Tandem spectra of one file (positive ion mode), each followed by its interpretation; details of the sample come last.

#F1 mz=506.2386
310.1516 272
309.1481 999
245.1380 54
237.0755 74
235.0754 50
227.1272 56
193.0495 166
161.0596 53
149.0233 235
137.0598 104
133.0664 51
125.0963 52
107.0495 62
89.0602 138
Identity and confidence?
Likely formula C26H32O9 ([M+NH4]+, ion C26H36NO9+). Observed at 3.6 min.
Assigned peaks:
  m/z 309.1481 C20H21O3+
  m/z 245.1380 C12H21O5+
  m/z 237.0755 C12H13O5+
  m/z 235.0754 C16H11O2+
  m/z 227.1272 C12H19O4+
  m/z 193.0495 C10H9O4+
  m/z 161.0596 C10H9O2+
  m/z 149.0233 C8H5O3+
  m/z 137.0598 C8H9O2+
  m/z 125.0963 C8H13O+
  m/z 107.0495 C7H7O+
  m/z 89.0602 C4H9O2+

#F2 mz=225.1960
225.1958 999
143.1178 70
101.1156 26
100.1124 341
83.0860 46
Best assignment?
Best structure, with high confidence: Dicyclohexylurea, O=C(NC1CCCCC1)NC1CCCCC1 (C13H24N2O, [M+H]+). Class: Organic carbonic acids and derivatives. Observed at 4.2 min.
Assigned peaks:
  m/z 225.1958 C13H25N2O+ precursor
  m/z 143.1178 C7H15N2O+ (piece *NC(=O)NC1CCCCC1)
  m/z 100.1124 C6H14N+ (piece *NC1CCCCC1)
  m/z 83.0860 C6H11+ (piece *C1CCCCC1)
Ranked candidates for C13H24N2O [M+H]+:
  Dicyclohexylurea, O=C(NC1CCCCC1)NC1CCCCC1, p=98%
  other, p=2%

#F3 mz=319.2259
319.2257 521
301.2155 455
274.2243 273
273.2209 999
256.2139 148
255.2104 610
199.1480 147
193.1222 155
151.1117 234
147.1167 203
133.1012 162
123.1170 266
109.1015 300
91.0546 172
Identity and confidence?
Ion formula C20H31O3+; adduct and structure open. Class: Prenol lipids. Observed at 4.4 min.
Assigned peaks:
  m/z 319.2257 C20H31O3+ precursor
  m/z 301.2155 C20H29O2+
  m/z 273.2209 C19H29O+
  m/z 255.2104 C19H27+
  m/z 199.1480 C15H19+
  m/z 193.1222 C12H17O2+
  m/z 151.1117 C10H15O+
  m/z 147.1167 C11H15+
  m/z 123.1170 C9H15+
  m/z 109.1015 C8H13+
  m/z 91.0546 C7H7+

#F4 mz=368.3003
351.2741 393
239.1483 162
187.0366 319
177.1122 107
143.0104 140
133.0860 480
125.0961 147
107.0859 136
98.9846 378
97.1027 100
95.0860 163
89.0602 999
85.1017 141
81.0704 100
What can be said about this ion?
Likely formula C18H38O6 ([M+NH4]+, ion C18H42NO6+). Class: Organooxygen compounds. Observed at 4.9 min.
Assigned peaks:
  m/z 351.2741 C18H39O6+
  m/z 239.1483 C10H23O6+
  m/z 177.1122 C8H17O4+
  m/z 125.0961 C8H13O+
  m/z 107.0859 C8H11+
  m/z 95.0860 C7H11+
  m/z 89.0602 C4H9O2+
  m/z 85.1017 C6H13+
  m/z 81.0704 C6H9+
Ranked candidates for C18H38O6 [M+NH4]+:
  3,6,9,12,15-Pentaoxatricosan-1-ol, CCCCCCCCOCCOCCOCCOCCOCCO, p=36%
  other, p=64%

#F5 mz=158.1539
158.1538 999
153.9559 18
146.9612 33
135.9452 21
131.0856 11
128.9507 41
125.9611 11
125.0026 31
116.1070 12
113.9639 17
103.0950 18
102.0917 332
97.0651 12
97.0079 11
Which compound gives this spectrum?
Likely formula C9H19NO ([M+H]+, ion C9H20NO+). Observed at 4.1 min.
Assigned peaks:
  m/z 158.1538 C9H20NO+ precursor
  m/z 102.0917 C5H12NO+

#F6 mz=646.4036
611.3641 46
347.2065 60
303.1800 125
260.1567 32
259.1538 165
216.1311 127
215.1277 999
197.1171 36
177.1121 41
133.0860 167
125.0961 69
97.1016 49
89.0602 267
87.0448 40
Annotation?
Likely formula C29H56O14 ([M+NH4]+, ion C29H60NO14+). Observed at 3.5 min.
Assigned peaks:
  m/z 611.3641 C29H55O13+
  m/z 347.2065 C17H31O7+
  m/z 303.1800 C15H27O6+
  m/z 259.1538 C13H23O5+
  m/z 215.1277 C11H19O4+
  m/z 177.1121 C8H17O4+
  m/z 125.0961 C8H13O+
  m/z 97.1016 C7H13+
  m/z 89.0602 C4H9O2+
  m/z 87.0448 C4H7O2+
Ranked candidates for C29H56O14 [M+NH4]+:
  O=C(O)CCCCCCCC(=O)OCCOCCOCCOCCOCCOCCOCCOCCOCCOCCO (in silico), p=16%
  other, p=84%

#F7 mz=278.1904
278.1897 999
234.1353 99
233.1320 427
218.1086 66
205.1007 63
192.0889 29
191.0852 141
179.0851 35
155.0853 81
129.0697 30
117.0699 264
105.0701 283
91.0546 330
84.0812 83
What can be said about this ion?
Level 2: Amitriptyline | C20H23N | [M+H]+ | CN(C)CCC=C1c2ccccc2CCc2ccccc21. Compound class: Dibenzocycloheptenes. Observed at 3.8 min.
Assigned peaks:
  m/z 278.1897 C20H24N+ precursor
  m/z 233.1320 C18H17+
  m/z 218.1086 C17H14+•
  m/z 205.1007 C16H13+ (piece *C=C1c2ccccc2CCc2ccccc21)
  m/z 191.0852 C15H11+
  m/z 179.0851 C14H11+
  m/z 155.0853 C12H11+
  m/z 129.0697 C10H9+
  m/z 117.0699 C9H9+
  m/z 105.0701 C8H9+
  m/z 91.0546 C7H7+ benzyl/tropylium
  m/z 84.0812 C5H10N+

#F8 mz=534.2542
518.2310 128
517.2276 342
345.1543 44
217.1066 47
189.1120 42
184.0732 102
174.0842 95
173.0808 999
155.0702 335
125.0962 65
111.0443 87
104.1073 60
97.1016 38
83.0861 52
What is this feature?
Ion formula C24H40NO12+; adduct and structure open. Observed at 4.6 min.
Assigned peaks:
  m/z 517.2276 C24H37O12+
  m/z 345.1543 C16H25O8+
  m/z 217.1066 C10H17O5+
  m/z 189.1120 C9H17O4+
  m/z 184.0732 C9H12O4+•
  m/z 173.0808 C8H13O4+
  m/z 155.0702 C8H11O3+
  m/z 125.0962 C8H13O+
  m/z 111.0443 C6H7O2+
  m/z 83.0861 C6H11+

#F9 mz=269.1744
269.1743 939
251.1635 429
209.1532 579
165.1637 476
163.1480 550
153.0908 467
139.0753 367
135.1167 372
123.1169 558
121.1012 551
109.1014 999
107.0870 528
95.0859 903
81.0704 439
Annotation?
Ion formula C15H25O4+; adduct and structure open. Observed at 4.7 min.
Assigned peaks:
  m/z 269.1743 C15H25O4+ precursor
  m/z 251.1635 C15H23O3+
  m/z 209.1532 C13H21O2+
  m/z 165.1637 C12H21+
  m/z 163.1480 C12H19+
  m/z 153.0908 C9H13O2+
  m/z 139.0753 C8H11O2+
  m/z 135.1167 C10H15+
  m/z 123.1169 C9H15+
  m/z 121.1012 C9H13+
  m/z 109.1014 C8H13+
  m/z 95.0859 C7H11+
  m/z 81.0704 C6H9+

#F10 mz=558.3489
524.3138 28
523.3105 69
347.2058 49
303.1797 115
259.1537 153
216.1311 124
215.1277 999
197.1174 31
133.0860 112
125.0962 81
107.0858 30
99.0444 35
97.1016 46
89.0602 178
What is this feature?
Likely formula C25H48O12 ([M+NH4]+, ion C25H52NO12+). Observed at 3.5 min.
Assigned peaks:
  m/z 523.3105 C25H47O11+
  m/z 303.1797 C15H27O6+
  m/z 259.1537 C13H23O5+
  m/z 215.1277 C11H19O4+
  m/z 125.0962 C8H13O+
  m/z 97.1016 C7H13+
  m/z 89.0602 C4H9O2+
Ranked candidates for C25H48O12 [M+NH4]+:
  O=C(O)CCCCCCCC(=O)OCCOCCOCCOCCOCCOCCOCCOCCO (in silico), p=13%
  O=C(CCCCCCCC(=O)OCCOCCOCCOCCO)OCCOCCOCCOCCO (in silico), p=9%
  other, p=78%

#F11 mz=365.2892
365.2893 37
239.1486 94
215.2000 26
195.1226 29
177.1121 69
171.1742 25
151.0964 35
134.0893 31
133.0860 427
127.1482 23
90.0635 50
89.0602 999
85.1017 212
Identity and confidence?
Ion formula C19H41O6+; adduct and structure open. Class: Organooxygen compounds. Observed at 5.1 min.
Assigned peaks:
  m/z 365.2893 C19H41O6+ precursor
  m/z 239.1486 C10H23O6+
  m/z 177.1121 C8H17O4+
  m/z 89.0602 C4H9O2+
  m/z 85.1017 C6H13+

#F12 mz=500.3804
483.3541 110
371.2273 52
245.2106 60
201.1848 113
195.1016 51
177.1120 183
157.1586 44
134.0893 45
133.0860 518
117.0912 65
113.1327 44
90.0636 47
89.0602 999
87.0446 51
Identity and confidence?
Likely formula C24H50O9 ([M+NH4]+, ion C24H54NO9+). Class: Organooxygen compounds. Observed at 4.8 min.
Assigned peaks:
  m/z 483.3541 C24H51O9+
  m/z 371.2273 C16H35O9+
  m/z 245.2106 C14H29O3+
  m/z 201.1848 C12H25O2+
  m/z 195.1016 C11H15O3+
  m/z 177.1120 C8H17O4+
  m/z 157.1586 C10H21O+
  m/z 117.0912 C6H13O2+
  m/z 113.1327 C8H17+
  m/z 89.0602 C4H9O2+
  m/z 87.0446 C4H7O2+
Ranked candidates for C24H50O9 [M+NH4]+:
  CCCCCCCCOCCOCCOCCOCCOCCOCCOCCOCCO, p=37%
  other, p=63%

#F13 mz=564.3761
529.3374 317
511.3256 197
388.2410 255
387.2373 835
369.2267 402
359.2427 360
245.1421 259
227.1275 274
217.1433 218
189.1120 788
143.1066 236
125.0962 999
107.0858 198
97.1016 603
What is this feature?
Ion formula C28H54NO10+; adduct and structure open. Observed at 4.7 min.
Assigned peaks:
  m/z 529.3374 C28H49O9+
  m/z 511.3256 C28H47O8+
  m/z 387.2373 C20H35O7+
  m/z 359.2427 C19H35O6+
  m/z 245.1421 C15H19NO2+•
  m/z 227.1275 C12H19O4+
  m/z 217.1433 C11H21O4+
  m/z 189.1120 C9H17O4+
  m/z 143.1066 C8H15O2+
  m/z 125.0962 C8H13O+
  m/z 107.0858 C8H11+
  m/z 97.1016 C7H13+

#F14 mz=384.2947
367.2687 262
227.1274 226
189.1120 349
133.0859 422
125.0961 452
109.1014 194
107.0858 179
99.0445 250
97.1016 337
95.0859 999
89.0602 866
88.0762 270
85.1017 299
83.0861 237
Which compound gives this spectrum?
Ion formula C18H42NO7+; adduct and structure open. Class: Organooxygen compounds. Observed at 4.0 min.
Assigned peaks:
  m/z 367.2687 C18H39O7+
  m/z 189.1120 C9H17O4+
  m/z 125.0961 C8H13O+
  m/z 109.1014 C8H13+
  m/z 107.0858 C8H11+
  m/z 99.0445 C5H7O2+
  m/z 97.1016 C7H13+
  m/z 95.0859 C7H11+
  m/z 89.0602 C4H9O2+
  m/z 85.1017 C6H13+
  m/z 83.0861 C6H11+

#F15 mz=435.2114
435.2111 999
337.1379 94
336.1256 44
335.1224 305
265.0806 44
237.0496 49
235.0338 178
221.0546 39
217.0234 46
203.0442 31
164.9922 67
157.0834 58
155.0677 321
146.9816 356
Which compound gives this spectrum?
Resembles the [M+Na]+ spectrum of a known compound (CCCCOCCOP(=O)(OCCOCCCC)OCCOCCC(C)O, m/z 437.2275); the precursor differs by -H2. That gives C18H37O8P ([M+Na]+). Probably two fewer hydrogens (one more ring or double bond); the site is not known. The scaffold is a hypothesis. Observed at 4.7 min.
Assigned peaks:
  m/z 435.2111 C18H37NaO8P+ precursor
  m/z 337.1379 C12H27NaO7P+
  m/z 335.1224 C12H25NaO7P+
  m/z 237.0496 C6H15NaO6P+
  m/z 235.0338 C6H13NaO6P+
  m/z 221.0546 C6H15NaO5P+
  m/z 217.0234 C6H11NaO5P+
  m/z 203.0442 C6H13NaO4P+
  m/z 164.9922 C2H7NaO5P+
  m/z 157.0834 C6H14NaO3+
  m/z 155.0677 C6H12NaO3+
  m/z 146.9816 C2H5NaO4P+

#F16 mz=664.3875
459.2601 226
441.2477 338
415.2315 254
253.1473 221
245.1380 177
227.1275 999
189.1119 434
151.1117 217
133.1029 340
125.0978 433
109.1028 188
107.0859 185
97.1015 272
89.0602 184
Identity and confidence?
Ion formula C32H58NO13+; adduct and structure open. Observed at 4.8 min.
Assigned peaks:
  m/z 459.2601 C23H39O9+
  m/z 441.2477 C23H37O8+
  m/z 415.2315 C21H35O8+
  m/z 253.1473 C17H19NO+•
  m/z 245.1380 C12H21O5+
  m/z 227.1275 C12H19O4+
  m/z 189.1119 C9H17O4+
  m/z 151.1117 C10H15O+
  m/z 107.0859 C8H11+
  m/z 97.1015 C7H13+
  m/z 89.0602 C4H9O2+

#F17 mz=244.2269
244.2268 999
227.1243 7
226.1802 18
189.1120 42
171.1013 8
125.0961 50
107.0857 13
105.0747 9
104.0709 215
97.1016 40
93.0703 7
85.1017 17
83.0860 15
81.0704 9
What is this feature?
Ion formula C14H30NO2+; adduct and structure open. Observed at 3.8 min.
Assigned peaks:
  m/z 244.2268 C14H30NO2+ precursor
  m/z 125.0961 C8H13O+
  m/z 107.0857 C8H11+
  m/z 104.0709 C4H10NO2+
  m/z 97.1016 C7H13+
  m/z 85.1017 C6H13+
  m/z 83.0860 C6H11+

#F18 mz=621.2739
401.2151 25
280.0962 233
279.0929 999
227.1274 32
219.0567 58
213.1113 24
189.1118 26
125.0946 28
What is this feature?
Unassigned. Observed at 4.2 min.

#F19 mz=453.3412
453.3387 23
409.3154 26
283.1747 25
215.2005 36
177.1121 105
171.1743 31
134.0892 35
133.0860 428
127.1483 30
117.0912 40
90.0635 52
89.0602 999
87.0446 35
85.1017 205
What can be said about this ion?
Ion formula C23H49O8+; adduct and structure open. Class: Organooxygen compounds. Observed at 5.1 min.
Assigned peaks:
  m/z 453.3387 C23H49O8+ precursor
  m/z 177.1121 C8H17O4+
  m/z 89.0602 C4H9O2+
  m/z 85.1017 C6H13+

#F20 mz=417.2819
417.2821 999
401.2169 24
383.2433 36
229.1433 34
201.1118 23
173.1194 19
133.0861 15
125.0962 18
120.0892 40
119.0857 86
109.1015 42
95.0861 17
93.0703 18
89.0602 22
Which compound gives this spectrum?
Likely formula C20H42O7 ([M+Na]+, ion C20H42NaO7+). Class: Organooxygen compounds. Another ion of the same compound would help confirm this. Observed at 4.8 min.
Assigned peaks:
  m/z 417.2821 C20H42NaO7+ precursor
  m/z 229.1433 C12H21O4+
  m/z 201.1118 C10H17O4+
  m/z 125.0962 C8H13O+
  m/z 119.0857 C9H11+
  m/z 109.1015 C8H13+
  m/z 95.0861 C7H11+
  m/z 93.0703 C7H9+
  m/z 89.0602 C4H9O2+

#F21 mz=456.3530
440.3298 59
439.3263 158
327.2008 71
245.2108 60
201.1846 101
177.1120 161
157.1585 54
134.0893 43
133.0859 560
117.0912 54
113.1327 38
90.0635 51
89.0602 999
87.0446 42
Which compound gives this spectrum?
Likely formula C22H46O8 ([M+NH4]+, ion C22H50NO8+). Class: Organooxygen compounds. Observed at 4.8 min.
Assigned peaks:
  m/z 439.3263 C22H47O8+
  m/z 327.2008 C14H31O8+
  m/z 245.2108 C14H29O3+
  m/z 201.1846 C12H25O2+
  m/z 177.1120 C8H17O4+
  m/z 157.1585 C10H21O+
  m/z 117.0912 C6H13O2+
  m/z 89.0602 C4H9O2+
  m/z 87.0446 C4H7O2+
Ranked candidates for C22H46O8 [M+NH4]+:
  CCCCCCCCOCCOCCOCCOCCOCCOCCOCCO, p=50%
  CCCCC(CC)COCCOCCOCCOCCOCCOCCOCCO, p=7%
  other, p=43%

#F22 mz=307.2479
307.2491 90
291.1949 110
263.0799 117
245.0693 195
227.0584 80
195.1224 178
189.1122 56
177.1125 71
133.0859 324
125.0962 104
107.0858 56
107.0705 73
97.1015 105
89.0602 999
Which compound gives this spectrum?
Likely formula C16H34O5 ([M+H]+, ion C16H35O5+). Class: Organooxygen compounds. Observed at 4.8 min.
Assigned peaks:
  m/z 307.2491 C16H35O5+ precursor
  m/z 195.1224 C8H19O5+
  m/z 177.1125 C8H17O4+
  m/z 125.0962 C8H13O+
  m/z 107.0858 C8H11+
  m/z 107.0705 C4H11O3+
  m/z 97.1015 C7H13+
  m/z 89.0602 C4H9O2+
Ranked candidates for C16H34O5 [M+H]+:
  CCCCCCCCOCCOCCOCCOCCO, p=43%
  2-[2-[2-[2-(3-methylheptoxy)ethoxy]ethoxy]ethoxy]ethanol, CCCCC(C)CCOCCOCCOCCOCCO, p=3%
  2-[2-[2-[2-(2-methylheptoxy)ethoxy]ethoxy]ethoxy]ethanol, CCCCCC(C)COCCOCCOCCOCCO, p=3%
  other, p=51%

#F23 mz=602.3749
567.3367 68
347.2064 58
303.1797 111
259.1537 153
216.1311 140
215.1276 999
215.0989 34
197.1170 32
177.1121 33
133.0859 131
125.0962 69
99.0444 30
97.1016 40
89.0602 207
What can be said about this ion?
Likely formula C27H52O13 ([M+NH4]+, ion C27H56NO13+). Observed at 3.5 min.
Assigned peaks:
  m/z 567.3367 C27H51O12+
  m/z 303.1797 C15H27O6+
  m/z 259.1537 C13H23O5+
  m/z 215.1276 C11H19O4+
  m/z 125.0962 C8H13O+
  m/z 97.1016 C7H13+
  m/z 89.0602 C4H9O2+
Ranked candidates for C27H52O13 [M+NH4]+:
  O=C(O)CCCCCCCC(=O)OCCOCCOCCOCCOCCOCCOCCOCCOCCO (in silico), p=15%
  O=C(CCCCCCCC(=O)OCCOCCOCCOCCOCCO)OCCOCCOCCOCCO (in silico), p=7%
  other, p=78%

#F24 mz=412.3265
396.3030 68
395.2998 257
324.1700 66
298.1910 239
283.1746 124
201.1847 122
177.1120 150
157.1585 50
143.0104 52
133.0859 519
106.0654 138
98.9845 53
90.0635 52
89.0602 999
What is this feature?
Likely formula C20H42O7 ([M+NH4]+, ion C20H46NO7+). Class: Organooxygen compounds. Observed at 4.8 min.
Assigned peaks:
  m/z 395.2998 C20H43O7+
  m/z 283.1746 C12H27O7+
  m/z 201.1847 C12H25O2+
  m/z 177.1120 C8H17O4+
  m/z 157.1585 C10H21O+
  m/z 89.0602 C4H9O2+
Ranked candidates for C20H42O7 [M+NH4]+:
  CCCCCCCCOCCOCCOCCOCCOCCOCCO, p=38%
  CCCCC(CC)COCCOCCOCCOCCOCCOCCO, p=4%
  other, p=58%

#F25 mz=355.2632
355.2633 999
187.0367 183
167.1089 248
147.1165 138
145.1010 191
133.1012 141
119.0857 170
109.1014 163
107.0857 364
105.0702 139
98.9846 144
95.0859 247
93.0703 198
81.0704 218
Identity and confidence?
Ion formula C24H35O2+; adduct and structure open. Observed at 4.3 min.
Assigned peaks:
  m/z 355.2633 C24H35O2+ precursor
  m/z 147.1165 C11H15+
  m/z 145.1010 C11H13+
  m/z 119.0857 C9H11+
  m/z 109.1014 C8H13+
  m/z 107.0857 C8H11+
  m/z 105.0702 C8H9+
  m/z 95.0859 C7H11+
  m/z 93.0703 C7H9+
  m/z 81.0704 C6H9+
Ranked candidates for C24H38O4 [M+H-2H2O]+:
  Apocholic acid, CC(CCC(=O)O)C1CCC2=C3CCC4CC(O)CCC4(C)C3CC(O)C21C, p=7%
  7alpha-hydroxy-3-oxo-5beta-cholan-24-oate, CC(CCC(=O)O)C1CCC2C3C(O)CC4CC(=O)CCC4(C)C3CCC12C, p=4%
  other, p=89%

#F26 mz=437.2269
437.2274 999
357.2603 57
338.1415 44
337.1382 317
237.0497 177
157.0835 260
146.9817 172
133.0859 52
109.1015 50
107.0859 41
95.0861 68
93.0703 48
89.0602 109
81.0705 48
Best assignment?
Likely formula C18H39O8P ([M+Na]+, ion C18H39NaO8P+). Class: Organic phosphoric acids and derivatives. Observed at 5.0 min.
Assigned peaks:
  m/z 437.2274 C18H39NaO8P+ precursor
  m/z 357.2603 C18H38NaO5+
  m/z 337.1382 C12H27NaO7P+
  m/z 237.0497 C6H15NaO6P+
  m/z 157.0835 C6H14NaO3+
  m/z 146.9817 C2H5NaO4P+
  m/z 109.1015 C8H13+
  m/z 107.0859 C8H11+
  m/z 95.0861 C7H11+
  m/z 93.0703 C7H9+
  m/z 89.0602 C4H9O2+
  m/z 81.0705 C6H9+
Ranked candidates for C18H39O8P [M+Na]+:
  bis(2-butoxyethyl) 2-(3-hydroxybutoxy)ethyl phosphate, CCCCOCCOP(=O)(OCCOCCCC)OCCOCCC(C)O, p=5%
  bis(2-butoxyethyl) 2-(4-hydroxybutoxy)ethyl phosphate, CCCCOCCOP(=O)(OCCOCCCC)OCCOCCCCO, p=5%
  other, p=90%

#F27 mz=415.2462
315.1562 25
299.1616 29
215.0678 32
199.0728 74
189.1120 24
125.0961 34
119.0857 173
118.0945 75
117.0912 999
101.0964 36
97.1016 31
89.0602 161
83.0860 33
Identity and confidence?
Likely formula C18H39O8P ([M+H]+, ion C18H40O8P+). Class: Organic phosphoric acids and derivatives. Another ion of the same compound would help confirm this. Observed at 5.0 min.
Assigned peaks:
  m/z 199.0728 C6H16O5P+
  m/z 119.0857 C9H11+
  m/z 117.0912 C6H13O2+
  m/z 89.0602 C4H9O2+

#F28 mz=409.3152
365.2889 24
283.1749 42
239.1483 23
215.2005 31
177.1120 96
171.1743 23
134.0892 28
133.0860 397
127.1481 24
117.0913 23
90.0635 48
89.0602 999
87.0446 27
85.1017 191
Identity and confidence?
Likely formula C21H44O7 ([M+H]+, ion C21H45O7+). Class: Organooxygen compounds. Observed at 5.1 min.
Assigned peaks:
  m/z 283.1749 C12H27O7+
  m/z 177.1120 C8H17O4+
  m/z 89.0602 C4H9O2+
  m/z 85.1017 C6H13+
Ranked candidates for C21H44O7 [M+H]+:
  CCCCCCCCCOCCOCCOCCOCCOCCOCCO, p=49%
  other, p=51%

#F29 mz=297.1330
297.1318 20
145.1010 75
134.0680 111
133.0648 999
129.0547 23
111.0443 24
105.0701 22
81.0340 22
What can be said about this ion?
Likely formula C15H20O6 ([M+H]+, ion C15H21O6+). Observed at 4.6 min.
Assigned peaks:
  m/z 297.1318 C15H21O6+ precursor
  m/z 145.1010 C11H13+
  m/z 133.0648 C9H9O+

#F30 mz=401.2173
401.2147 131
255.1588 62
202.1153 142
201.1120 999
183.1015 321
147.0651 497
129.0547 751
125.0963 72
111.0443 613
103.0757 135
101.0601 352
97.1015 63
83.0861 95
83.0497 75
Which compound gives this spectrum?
Ion formula C20H33O8+; adduct and structure open. Observed at 4.8 min.
Assigned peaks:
  m/z 401.2147 C20H33O8+ precursor
  m/z 255.1588 C14H23O4+
  m/z 201.1120 C10H17O4+
  m/z 183.1015 C10H15O3+
  m/z 147.0651 C6H11O4+
  m/z 129.0547 C6H9O3+
  m/z 125.0963 C8H13O+
  m/z 111.0443 C6H7O2+
  m/z 103.0757 C5H11O2+
  m/z 101.0601 C5H9O2+
  m/z 97.1015 C7H13+
  m/z 83.0861 C6H11+
  m/z 83.0497 C5H7O+

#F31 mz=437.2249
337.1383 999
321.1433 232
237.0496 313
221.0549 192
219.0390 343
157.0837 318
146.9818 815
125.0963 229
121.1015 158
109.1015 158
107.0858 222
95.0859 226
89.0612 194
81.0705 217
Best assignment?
Likely formula C18H39O8P ([M+Na]+, ion C18H39NaO8P+). Class: Organic phosphoric acids and derivatives. Observed at 4.4 min.
Assigned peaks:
  m/z 337.1383 C12H27NaO7P+
  m/z 321.1433 C12H27NaO6P+
  m/z 237.0496 C6H15NaO6P+
  m/z 221.0549 C6H15NaO5P+
  m/z 219.0390 C6H13NaO5P+
  m/z 157.0837 C6H14NaO3+
  m/z 146.9818 C2H5NaO4P+
  m/z 125.0963 C8H13O+
  m/z 121.1015 C9H13+
  m/z 109.1015 C8H13+
  m/z 107.0858 C8H11+
  m/z 95.0859 C7H11+
  m/z 81.0705 C6H9+
Ranked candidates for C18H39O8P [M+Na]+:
  bis(2-butoxyethyl) 2-(3-hydroxybutoxy)ethyl phosphate, CCCCOCCOP(=O)(OCCOCCCC)OCCOCCC(C)O, p=6%
  bis(2-butoxyethyl) 2-(4-hydroxybutoxy)ethyl phosphate, CCCCOCCOP(=O)(OCCOCCCC)OCCOCCCCO, p=6%
  other, p=88%

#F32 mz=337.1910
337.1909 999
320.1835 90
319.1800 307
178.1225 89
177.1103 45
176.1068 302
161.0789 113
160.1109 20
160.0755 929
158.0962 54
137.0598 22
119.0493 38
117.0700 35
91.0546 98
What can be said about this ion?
Precursor ion composition C21H25N2O2+; no structure assigned. Observed at 4.8 min.
Assigned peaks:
  m/z 337.1909 C21H25N2O2+ precursor
  m/z 319.1800 C21H23N2O+
  m/z 178.1225 C11H16NO+
  m/z 176.1068 C11H14NO+
  m/z 160.0755 C10H10NO+
  m/z 158.0962 C11H12N+
  m/z 119.0493 C8H7O+
  m/z 91.0546 C7H7+

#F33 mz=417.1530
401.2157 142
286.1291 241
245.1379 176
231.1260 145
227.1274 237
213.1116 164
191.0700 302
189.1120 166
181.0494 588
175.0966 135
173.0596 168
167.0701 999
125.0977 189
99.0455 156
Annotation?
Ion formula C22H25O8+; adduct and structure open. Class: Furanoid lignans. Observed at 3.7 min.
Assigned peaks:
  m/z 227.1274 C12H19O4+
  m/z 213.1116 C11H17O4+
  m/z 191.0700 C11H11O3+
  m/z 189.1120 C9H17O4+
  m/z 181.0494 C9H9O4+
  m/z 175.0966 C8H15O4+
  m/z 173.0596 C11H9O2+
  m/z 167.0701 C9H11O3+

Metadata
Organism or sample type: Homo sapiens
Acquired on: Q Exactive
Preparation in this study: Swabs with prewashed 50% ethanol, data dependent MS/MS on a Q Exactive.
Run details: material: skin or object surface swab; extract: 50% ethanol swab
Title: MS Group 4 Person 4.1 through 4.4
